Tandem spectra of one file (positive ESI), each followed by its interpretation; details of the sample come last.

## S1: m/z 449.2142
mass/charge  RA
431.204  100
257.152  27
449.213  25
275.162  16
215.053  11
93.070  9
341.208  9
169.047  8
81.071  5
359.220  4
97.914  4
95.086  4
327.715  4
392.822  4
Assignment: Likely formula C22H34O8 ([M+Na]+, ion C22H34NaO8+). Estimated probability 0.92. Observed at 5.1 min.
Peaks: 81.071 C6H9+ | 93.070 C7H9+ | 95.086 C7H11+ | 169.047 C6H10NaO4+ | 215.053 C7H12NaO6+ | 257.152 C15H22NaO2+ loss of C7H12O6 | 275.162 C15H24NaO3+ loss of C7H10O5 | 341.208 C20H30NaO3+ loss of C2H4O5 | 359.220 C20H32NaO4+ loss of C2H2O4 | 431.204 C22H32NaO7+ loss of H2O | 449.213 C22H34NaO8+ precursor

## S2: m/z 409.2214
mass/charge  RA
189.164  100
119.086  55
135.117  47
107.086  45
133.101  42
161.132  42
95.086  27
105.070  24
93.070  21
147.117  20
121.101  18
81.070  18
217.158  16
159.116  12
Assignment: Likely formula C22H32O7 ([M+H]+, ion C22H33O7+). Likely class: Prenol lipids. Estimated probability 0.76. Observed at 5.1 min.
Peaks: 81.070 C6H9+ | 93.070 C7H9+ | 95.086 C7H11+ | 105.070 C8H9+ | 107.086 C8H11+ | 119.086 C9H11+ | 121.101 C9H13+ | 133.101 C10H13+ | 135.117 C10H15+ | 147.117 C11H15+ | 159.116 C12H15+ | 161.132 C12H17+ | 189.164 C14H21+ | 217.158 C15H21O+ loss of C7H12O6

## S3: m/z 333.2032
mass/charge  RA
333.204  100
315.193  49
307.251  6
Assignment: Likely formula C18H30O4 ([M+Na]+, ion C18H30NaO4+). This ion alone may not settle the call. Estimated probability 0.92. Observed at 6.2 min.
Peaks: 315.193 C18H28NaO3+ loss of H2O | 333.204 C18H30NaO4+ precursor

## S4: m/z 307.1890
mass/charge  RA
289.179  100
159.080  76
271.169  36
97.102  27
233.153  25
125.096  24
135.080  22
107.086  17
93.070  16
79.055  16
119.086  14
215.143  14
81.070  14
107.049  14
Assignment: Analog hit: FA 18:2;O3 | [M+H-2H2O]+ | delta +13.9793 | +O -H2. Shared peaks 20, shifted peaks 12. Ion formula C18H27O4+. The link is tentative. Observed at 5.0 min.
Peaks: 79.055 C6H7+ | 81.070 C6H9+ | 93.070 C7H9+ | 97.102 C7H13+ | 107.049 C7H7O+ | 107.086 C8H11+ | 119.086 C9H11+ loss of C9H16O4 | 125.096 C8H13O+ loss of C10H14O3 | 135.080 C9H11O+ loss of C9H16O3 | 159.080 C11H11O+ loss of C7H16O3 | 271.169 C18H23O2+ loss of 2 H2O | 289.179 C18H25O3+ loss of H2O

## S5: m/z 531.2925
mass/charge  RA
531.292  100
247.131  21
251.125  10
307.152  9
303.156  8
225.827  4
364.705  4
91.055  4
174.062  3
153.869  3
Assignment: Likely formula C28H44O8 ([M+Na]+, ion C28H44NaO8+). Estimated probability 0.91. Observed at 5.5 min.
Peaks: 91.055 C7H7+ | 247.131 C13H20NaO3+ | 251.125 C12H20NaO4+ | 303.156 C16H24NaO4+ | 307.152 C15H24NaO5+ | 531.292 C28H44NaO8+ precursor

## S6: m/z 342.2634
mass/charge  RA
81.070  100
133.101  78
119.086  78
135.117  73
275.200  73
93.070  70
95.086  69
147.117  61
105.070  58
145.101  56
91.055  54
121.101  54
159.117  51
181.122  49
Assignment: Composition C19H36NO4+; not identified further. Estimated probability 1.00. Observed at 6.2 min.
Peaks: 81.070 C6H9+ | 91.055 C7H7+ | 93.070 C7H9+ | 95.086 C7H11+ | 105.070 C8H9+ | 119.086 C9H11+ | 121.101 C9H13+ | 133.101 C10H13+ | 135.117 C10H15+ | 145.101 C11H13+ loss of C8H23NO4 | 147.117 C11H15+ loss of C8H21NO4 | 159.117 C12H15+ loss of C7H21NO4 | 181.122 C11H17O2+ loss of C8H19NO2 | 275.200 C18H27O2+ loss of CH9NO2

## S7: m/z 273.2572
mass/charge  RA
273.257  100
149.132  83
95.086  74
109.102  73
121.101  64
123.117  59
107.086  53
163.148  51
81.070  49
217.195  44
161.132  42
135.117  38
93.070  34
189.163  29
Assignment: Composition C20H33+; not identified further. Estimated probability 1.00. Observed at 8.9 min.
Peaks: 81.070 C6H9+ loss of C14H24 | 93.070 C7H9+ loss of C13H24 | 95.086 C7H11+ loss of C13H22 | 107.086 C8H11+ loss of C12H22 | 109.102 C8H13+ loss of C12H20 | 121.101 C9H13+ loss of C11H20 | 123.117 C9H15+ loss of C11H18 | 135.117 C10H15+ loss of C10H18 | 149.132 C11H17+ loss of C9H16 | 161.132 C12H17+ loss of C8H16 | 163.148 C12H19+ loss of C8H14 | 189.163 C14H21+ loss of C6H12 | 217.195 C16H25+ loss of C4H8 | 273.257 C20H33+ precursor

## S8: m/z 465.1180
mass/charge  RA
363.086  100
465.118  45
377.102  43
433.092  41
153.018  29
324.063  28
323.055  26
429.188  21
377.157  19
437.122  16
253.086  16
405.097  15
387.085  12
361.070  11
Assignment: Composition C25H21O9+; not identified further. Estimated probability 0.99. Observed at 4.7 min.
Peaks: 153.018 C7H5O4+ | 253.086 C16H13O3+ | 323.055 C18H11O6+ loss of C7H10O3 | 324.063 C18H12O6+• | 361.070 C21H13O6+ loss of C4H8O3 | 363.086 C21H15O6+ loss of C4H6O3 | 377.102 C22H17O6+ loss of C3H4O3 | 405.097 C23H17O7+ loss of C2H4O2 | 433.092 C24H17O8+ loss of CH4O | 437.122 C24H21O8+ loss of CO | 465.118 C25H21O9+ precursor

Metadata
Species: Stachytarpheta cayennensis
Mass spectrometer: Q Exactive
Preparation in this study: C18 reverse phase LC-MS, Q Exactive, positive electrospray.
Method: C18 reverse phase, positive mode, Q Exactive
Extract: methanol-water (4:1)
Material: plant
Latitude and longitude as deposited: 21.64 N, 158.05 W
Project: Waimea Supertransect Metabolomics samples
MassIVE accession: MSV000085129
